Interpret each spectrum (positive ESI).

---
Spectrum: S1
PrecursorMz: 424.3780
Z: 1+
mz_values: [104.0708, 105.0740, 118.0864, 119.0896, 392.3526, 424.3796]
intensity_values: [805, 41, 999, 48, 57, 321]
assignment: ["C4H10NO2+", null, "C5H12NO2+", null, "C25H46NO2+ (CH4O lost)", "C26H50NO3+ (precursor)"]
Annotation: Ion formula probably C26H50NO3+. Observed at 17.9 min.

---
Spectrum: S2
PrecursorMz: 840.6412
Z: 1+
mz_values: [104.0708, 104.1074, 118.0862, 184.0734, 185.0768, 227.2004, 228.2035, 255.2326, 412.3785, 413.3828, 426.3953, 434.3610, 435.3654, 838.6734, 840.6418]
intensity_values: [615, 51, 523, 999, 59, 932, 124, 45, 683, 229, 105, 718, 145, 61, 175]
assignment: ["C4H10NO2+", "C5H14NO+", "C5H12NO2+", "C5H15NO4P+", null, "C14H27O2+", null, null, "C25H50NO3+", null, "C26H52NO3+", "C27H48NO3+", null, null, "C48H91NO8P+ (precursor)"]
Annotation: Fragments are those of a phosphatidylcholine. Mass fits PC 40:3, C48H90NO8P, as [M+H]+. Observed at 18.1 min.

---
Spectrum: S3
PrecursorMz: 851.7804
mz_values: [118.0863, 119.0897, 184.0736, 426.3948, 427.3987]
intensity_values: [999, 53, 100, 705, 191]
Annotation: No annotation. Observed at 18.4 min.

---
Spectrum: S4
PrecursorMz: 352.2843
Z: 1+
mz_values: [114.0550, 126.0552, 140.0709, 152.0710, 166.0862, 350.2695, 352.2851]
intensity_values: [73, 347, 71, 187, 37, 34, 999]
assignment: ["C5H8NO2+", "C6H8NO2+", "C7H10NO2+", "C8H10NO2+", "C9H12NO2+", null, "C21H38NO3+ (precursor)"]
Annotation: Ion C21H38NO3+, likely [M+H]+ of C21H37NO3; structure open. Observed at 18.1 min.

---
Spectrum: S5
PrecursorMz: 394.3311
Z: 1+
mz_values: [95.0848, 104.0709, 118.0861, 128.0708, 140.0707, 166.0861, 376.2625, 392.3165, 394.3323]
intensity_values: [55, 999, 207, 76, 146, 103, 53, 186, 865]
assignment: ["C7H11+", "C4H10NO2+", "C5H12NO2+", "C6H10NO2+", "C7H10NO2+", "C9H12NO2+", null, null, "C24H44NO3+ (precursor)"]
Annotation: Ion C24H44NO3+, likely [M+H]+ of C24H43NO3; structure open. Class: Carboxylic acids and derivatives. Observed at 17.9 min.

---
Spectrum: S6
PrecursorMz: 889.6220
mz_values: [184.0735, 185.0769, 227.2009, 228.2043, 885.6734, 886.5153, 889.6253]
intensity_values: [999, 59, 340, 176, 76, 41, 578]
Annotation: Unassigned. Observed at 18.0 min.

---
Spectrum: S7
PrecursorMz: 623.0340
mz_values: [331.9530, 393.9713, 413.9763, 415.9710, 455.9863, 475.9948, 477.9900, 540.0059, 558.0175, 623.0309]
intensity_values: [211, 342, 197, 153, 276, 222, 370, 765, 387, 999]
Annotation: No confident match or formula. Observed at 22.6 min.

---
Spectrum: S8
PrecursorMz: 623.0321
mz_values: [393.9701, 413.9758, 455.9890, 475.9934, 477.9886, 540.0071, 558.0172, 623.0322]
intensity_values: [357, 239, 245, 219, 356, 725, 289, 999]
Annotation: No confident match or formula. Observed at 22.6 min.

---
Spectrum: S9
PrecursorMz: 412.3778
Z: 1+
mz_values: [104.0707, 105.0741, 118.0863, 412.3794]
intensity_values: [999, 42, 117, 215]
assignment: ["C4H10NO2+", null, "C5H12NO2+", "C25H50NO3+ (precursor)"]
Annotation: Ion formula C25H50NO3+; adduct and structure open. Observed at 18.0 min.

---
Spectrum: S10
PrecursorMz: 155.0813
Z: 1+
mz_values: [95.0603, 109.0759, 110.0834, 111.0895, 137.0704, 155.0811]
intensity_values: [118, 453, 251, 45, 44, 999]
assignment: ["C5H7N2+ (C2H4O2 lost)", "C6H9N2+ (CH2O2 lost)", null, null, "C7H9N2O+ (H2O lost)", "C7H11N2O2+ (precursor)"]
Annotation: Ion formula C7H11N2O2+; adduct and structure open. Observed at 21.6 min.

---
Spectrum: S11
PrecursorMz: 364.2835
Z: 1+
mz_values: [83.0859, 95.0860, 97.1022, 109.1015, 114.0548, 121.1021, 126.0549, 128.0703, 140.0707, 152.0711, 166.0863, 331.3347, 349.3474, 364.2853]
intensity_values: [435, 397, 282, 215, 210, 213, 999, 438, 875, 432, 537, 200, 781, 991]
assignment: ["C6H11+", "C7H11+", null, "C8H13+", "C5H8NO2+", null, "C6H8NO2+", "C6H10NO2+", "C7H10NO2+", "C8H10NO2+", "C9H12NO2+", null, null, "C22H38NO3+ (precursor)"]
Annotation: Ion formula C22H38NO3+; adduct and structure open. Observed at 17.9 min.

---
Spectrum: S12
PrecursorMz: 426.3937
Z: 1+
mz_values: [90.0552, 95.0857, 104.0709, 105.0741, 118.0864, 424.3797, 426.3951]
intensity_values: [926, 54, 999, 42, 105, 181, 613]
assignment: ["C3H8NO2+", "C7H11+", "C4H10NO2+", null, "C5H12NO2+", null, "C26H52NO3+ (precursor)"]
Annotation: Ion C26H52NO3+, likely [M+H]+ of C26H51NO3; structure open. Observed at 18.1 min.

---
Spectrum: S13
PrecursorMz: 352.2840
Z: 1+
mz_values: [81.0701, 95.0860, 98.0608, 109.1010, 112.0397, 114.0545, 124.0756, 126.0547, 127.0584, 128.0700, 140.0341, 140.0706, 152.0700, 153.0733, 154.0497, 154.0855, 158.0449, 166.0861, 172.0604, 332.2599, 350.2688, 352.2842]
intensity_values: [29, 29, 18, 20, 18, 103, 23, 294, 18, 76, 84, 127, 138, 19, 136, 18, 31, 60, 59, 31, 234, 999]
assignment: ["C6H9+", "C7H11+", "C5H8NO+", "C8H13+", "C5H6NO2+", "C5H8NO2+", "C7H10NO+", "C6H8NO2+", null, "C6H10NO2+", "C6H6NO3+", "C7H10NO2+", "C8H10NO2+", null, "C7H8NO3+", "C8H12NO2+", null, "C9H12NO2+", null, null, null, "C21H38NO3+ (precursor)"]
Annotation: Ion C21H38NO3+, likely [M+H]+ of C21H37NO3; structure open. Observed at 25.0 min.
Possible structures for C21H37NO3 [M+H]+ (probability): CC(C)CCC(C)CCCCCCCCC(O)=C1C(=O)CN(C)C1=O 6% | melophlin Q, CC(C)CCCCCCCCCCCC(O)=C1C(=O)C(C)N(C)C1=O 5% | CC(C)CCCCCCCCCCCCC(O)=C1C(=O)CN(C)C1=O 4% | CCC(C)CCCCCCCCCCCC(O)=C1C(=O)CN(C)C1=O 3% | none of these 82%

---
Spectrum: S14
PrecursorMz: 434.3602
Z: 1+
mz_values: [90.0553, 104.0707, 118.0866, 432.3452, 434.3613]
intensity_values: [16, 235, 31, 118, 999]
assignment: ["C3H8NO2+", "C4H10NO2+", "C5H12NO2+", null, "C25H49NNaO3+ (precursor)"]
Annotation: Ion C25H49NNaO3+, likely [M+Na]+ of C25H49NO3; structure open. Another ion of the same compound would help confirm this. Observed at 17.8 min.

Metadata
Species: Melophlus (sponge)
This injection: setting: Guam; extract: dichloromethane-methanol (1:1); method: C18 reversed phase, positive ESI, Bruker ImpactII Qq-TOF; material: frozen sponge tissue
Data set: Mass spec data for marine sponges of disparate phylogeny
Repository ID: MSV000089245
